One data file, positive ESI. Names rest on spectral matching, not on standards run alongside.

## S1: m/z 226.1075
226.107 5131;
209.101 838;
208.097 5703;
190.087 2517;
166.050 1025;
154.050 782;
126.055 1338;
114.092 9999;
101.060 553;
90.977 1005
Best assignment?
Assigned ions: 208.097 C11H14NO3+, 114.092 C6H12NO+. Ion C11H16NO4+, likely [M+H]+ of C11H15NO4; structure open. It comes off at 1.0 min.

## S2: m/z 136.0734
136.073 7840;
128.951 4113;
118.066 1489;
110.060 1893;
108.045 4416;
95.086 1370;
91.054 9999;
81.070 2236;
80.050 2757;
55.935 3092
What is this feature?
Fragments: 108.045 C6H6NO+, 91.054 C7H7+. Composition C8H10NO+; not identified further. It comes off at 1.0 min.

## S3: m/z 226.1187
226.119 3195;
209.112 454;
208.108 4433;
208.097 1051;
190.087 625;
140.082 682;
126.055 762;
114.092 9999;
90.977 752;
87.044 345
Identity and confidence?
Assigned ions: 208.108 C10H14N3O2+, 140.082 C6H10N3O+, 126.055 C6H8NO2+, 114.092 C6H12NO+. Ion C10H16N3O3+, likely [M+H]+ of C10H15N3O3; structure open. It comes off at 1.1 min.

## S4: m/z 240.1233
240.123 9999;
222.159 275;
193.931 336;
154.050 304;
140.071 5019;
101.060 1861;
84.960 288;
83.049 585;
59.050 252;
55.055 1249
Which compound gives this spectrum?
Fragments: 140.071 C7H10NO2+, 101.060 C5H9O2+, 83.049 C5H7O+, 55.055 C4H7+. Composition C12H18NO4+; not identified further. It comes off at 1.2 min.
Candidates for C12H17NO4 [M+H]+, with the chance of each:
CCc1c(O)c(=O)ccn1CCCCC(=O)O (in silico), p=0.17
something else, p=0.83

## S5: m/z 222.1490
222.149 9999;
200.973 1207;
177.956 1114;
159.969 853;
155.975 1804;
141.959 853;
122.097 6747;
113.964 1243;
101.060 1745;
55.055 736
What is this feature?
Composition C13H20NO2+; not identified further. It comes off at 1.2 min.

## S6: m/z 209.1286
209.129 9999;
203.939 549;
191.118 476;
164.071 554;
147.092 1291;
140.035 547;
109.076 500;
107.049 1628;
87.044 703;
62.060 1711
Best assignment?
Assigned ions: 147.092 C9H11N2+, 107.049 C7H7O+, 62.060 C2H8NO+. Composition C11H17N2O2+; not identified further. It comes off at 1.2 min.

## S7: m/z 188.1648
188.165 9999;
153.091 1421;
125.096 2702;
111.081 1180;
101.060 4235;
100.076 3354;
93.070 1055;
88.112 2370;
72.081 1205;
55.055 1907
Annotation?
Main product ions: 125.096 C8H13O+, 101.060 C5H9O2+, 100.076 C5H10NO+, 88.112 C5H14N+. Ion C10H22NO2+, likely [M+H]+ of C10H21NO2; structure open. It comes off at 1.4 min.

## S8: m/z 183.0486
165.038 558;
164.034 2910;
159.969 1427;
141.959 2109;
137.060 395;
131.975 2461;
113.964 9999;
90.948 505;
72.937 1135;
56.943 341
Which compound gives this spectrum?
Unassigned. It comes off at 1.4 min.

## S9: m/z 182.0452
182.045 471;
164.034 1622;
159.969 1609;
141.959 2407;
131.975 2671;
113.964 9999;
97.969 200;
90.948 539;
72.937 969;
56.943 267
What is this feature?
Unassigned. It comes off at 1.6 min.

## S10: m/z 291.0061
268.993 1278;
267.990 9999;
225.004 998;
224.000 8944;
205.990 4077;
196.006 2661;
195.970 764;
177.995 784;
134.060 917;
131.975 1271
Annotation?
No confident match or formula. It comes off at 1.9 min.

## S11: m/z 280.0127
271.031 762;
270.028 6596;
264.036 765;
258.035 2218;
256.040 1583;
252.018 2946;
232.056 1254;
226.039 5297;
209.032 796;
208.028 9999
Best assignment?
No confident match or formula. It comes off at 1.9 min.

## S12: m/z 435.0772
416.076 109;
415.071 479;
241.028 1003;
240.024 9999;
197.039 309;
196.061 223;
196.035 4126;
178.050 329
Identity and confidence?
Not annotated. It comes off at 1.9 min.

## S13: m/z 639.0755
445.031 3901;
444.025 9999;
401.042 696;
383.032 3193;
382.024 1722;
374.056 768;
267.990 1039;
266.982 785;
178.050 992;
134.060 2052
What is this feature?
Unassigned. It comes off at 1.9 min.

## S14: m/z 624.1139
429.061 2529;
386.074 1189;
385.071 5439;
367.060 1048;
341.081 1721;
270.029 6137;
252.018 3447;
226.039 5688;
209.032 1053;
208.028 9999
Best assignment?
Unassigned. It comes off at 1.9 min.

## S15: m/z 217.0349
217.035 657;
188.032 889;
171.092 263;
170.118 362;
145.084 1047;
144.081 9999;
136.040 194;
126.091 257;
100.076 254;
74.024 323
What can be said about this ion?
Unknown. It comes off at 1.9 min.

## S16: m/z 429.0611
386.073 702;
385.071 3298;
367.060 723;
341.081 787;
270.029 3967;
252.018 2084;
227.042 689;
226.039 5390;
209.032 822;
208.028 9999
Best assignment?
Unknown. It comes off at 1.9 min.

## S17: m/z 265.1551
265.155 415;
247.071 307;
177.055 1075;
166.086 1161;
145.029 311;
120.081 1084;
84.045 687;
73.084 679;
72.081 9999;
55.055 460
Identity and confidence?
Diagnostic: 120.081 phenylalanine immonium, 72.081 valine immonium. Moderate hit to Valylphenylalanine, CC(C)C(N)C(=O)NC(Cc1ccccc1)C(=O)O; C14H20N2O3 as [M+H]+. The formula is firmer than the structure. It comes off at 2.0 min.

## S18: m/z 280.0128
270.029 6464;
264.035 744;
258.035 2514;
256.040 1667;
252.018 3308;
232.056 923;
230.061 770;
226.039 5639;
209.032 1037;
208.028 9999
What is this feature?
Unknown. It comes off at 2.0 min.

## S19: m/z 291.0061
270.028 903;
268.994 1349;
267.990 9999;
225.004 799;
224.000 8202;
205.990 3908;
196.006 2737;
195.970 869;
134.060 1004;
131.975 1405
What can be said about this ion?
Unknown. It comes off at 2.0 min.

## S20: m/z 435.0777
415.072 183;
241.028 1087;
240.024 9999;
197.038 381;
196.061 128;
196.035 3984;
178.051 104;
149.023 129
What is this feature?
Unknown. It comes off at 2.0 min.

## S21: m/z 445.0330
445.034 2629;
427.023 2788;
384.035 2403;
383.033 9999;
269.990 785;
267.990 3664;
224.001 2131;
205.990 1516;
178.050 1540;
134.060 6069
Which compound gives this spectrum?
Unknown. It comes off at 2.1 min.

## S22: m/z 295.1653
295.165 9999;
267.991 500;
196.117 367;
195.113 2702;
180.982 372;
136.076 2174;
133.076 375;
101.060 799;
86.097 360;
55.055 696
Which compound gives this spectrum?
Peaks explained: 195.113 C10H15N2O2+, 136.076 C8H10NO+, 133.076 C8H9N2+, 101.060 C5H9O2+, 86.097 C5H12N+, 55.055 C4H7+. Composition C15H23N2O4+; not identified further. It comes off at 2.1 min.

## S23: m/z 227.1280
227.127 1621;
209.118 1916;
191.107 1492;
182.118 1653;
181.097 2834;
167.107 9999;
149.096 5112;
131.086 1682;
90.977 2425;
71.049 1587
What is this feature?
Peaks explained: 209.118 C12H17O3+, 167.107 C10H15O2+, 149.096 C10H13O+. Ion C12H19O4+, likely [M+H]+ of C12H18O4; structure open. It comes off at 2.2 min.
Candidates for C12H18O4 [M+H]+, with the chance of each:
12-hydroxyjasmonic acid, O=C(O)CC1CCC(=O)C1CC=CCCO, p=0.07
5-[2-(5-acetyloxolan-2-yl)ethyl]oxolan-2-one, CC(=O)C1CCC(CCC2CCC(=O)O2)O1, p=0.06
7-methyl-2,6,11-trioxatricyclo[8.4.0.03,7]tetradecan-5-one, CC12CCC3OCCCC3OC1CC(=O)O2, p=0.05
something else, p=0.82

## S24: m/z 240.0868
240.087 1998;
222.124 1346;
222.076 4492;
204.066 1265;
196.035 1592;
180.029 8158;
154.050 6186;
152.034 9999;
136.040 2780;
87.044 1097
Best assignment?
Main product ions: 222.076 C11H12NO4+, 204.066 C11H10NO3+, 180.029 C8H6NO4+, 154.050 C7H8NO3+, 152.034 C7H6NO3+, 136.040 C7H6NO2+. Ion C11H14NO5+, likely [M+H]+ of C11H13NO5; structure open. It comes off at 2.2 min.
Candidates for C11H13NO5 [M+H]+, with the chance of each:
CC(O)CC(=O)Nc1ccc(O)c(C(=O)O)c1 (in silico), p=0.08
O=C(CCCO)Nc1ccc(O)c(C(=O)O)c1 (in silico), p=0.07
something else, p=0.85

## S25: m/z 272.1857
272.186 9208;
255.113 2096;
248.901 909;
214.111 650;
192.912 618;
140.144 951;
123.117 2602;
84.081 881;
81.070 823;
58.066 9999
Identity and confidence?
Main product ions: 140.144 C9H18N+, 123.117 C9H15+, 58.066 C3H8N+. Ion C14H26NO4+, likely [M+H]+ of C14H25NO4; structure open. It comes off at 2.2 min.
Candidates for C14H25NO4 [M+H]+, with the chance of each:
COC(=O)CCC(=O)OC1CC(C)(C)NC(C)(C)C1, p=0.30
CC1(C)CC(OC(=O)CCCC(=O)O)CC(C)(C)N1, p=0.28
CC(CC(=O)OC1CC(C)(C)NC(C)(C)C1)C(=O)O, p=0.04
something else, p=0.38

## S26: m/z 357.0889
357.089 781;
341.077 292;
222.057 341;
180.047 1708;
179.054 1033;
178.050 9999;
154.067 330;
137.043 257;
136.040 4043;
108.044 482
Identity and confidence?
No confident match or formula. It comes off at 2.2 min.

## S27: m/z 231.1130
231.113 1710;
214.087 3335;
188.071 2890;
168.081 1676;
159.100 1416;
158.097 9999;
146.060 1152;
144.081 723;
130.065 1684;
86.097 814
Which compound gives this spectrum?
Peaks explained: 214.087 C13H12NO2+, 158.097 C11H12N+. Putatively Tetrahydroharman-3-carboxylic acid (C13H14N2O2, [M+H]+): O=C(O)C1Cc2c([nH]c3ccccc23)C(C)N1. It comes off at 2.3 min.

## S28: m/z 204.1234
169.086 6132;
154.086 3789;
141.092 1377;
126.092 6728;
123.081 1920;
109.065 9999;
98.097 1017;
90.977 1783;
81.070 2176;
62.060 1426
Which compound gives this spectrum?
Main product ions: 169.086 C9H13O3+, 126.092 C7H12NO+, 109.065 C7H9O+. Composition C9H18NO4+; not identified further. It comes off at 2.3 min.

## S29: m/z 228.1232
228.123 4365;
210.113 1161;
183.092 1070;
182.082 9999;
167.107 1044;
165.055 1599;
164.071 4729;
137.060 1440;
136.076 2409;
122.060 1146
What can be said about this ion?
Peaks explained: 182.082 C9H12NO3+, 164.071 C9H10NO2+, 136.076 C8H10NO+. Composition C11H18NO4+; not identified further. It comes off at 2.3 min.

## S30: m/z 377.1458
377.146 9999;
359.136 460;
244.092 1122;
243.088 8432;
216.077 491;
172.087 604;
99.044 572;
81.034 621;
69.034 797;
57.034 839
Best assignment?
Fragment formulas: 243.088 C12H11N4O2+, 81.034 C5H5O+, 69.034 C4H5O+, 57.034 C3H5O+. Level 3: C17H20N4O6 | [M+H]+ | Riboflavin or isomer | Cc1cc2nc3c(=O)[nH]c(=O)nc-3n(CC(O)C(O)C(O)CO)c2cc1C. It comes off at 2.4 min.

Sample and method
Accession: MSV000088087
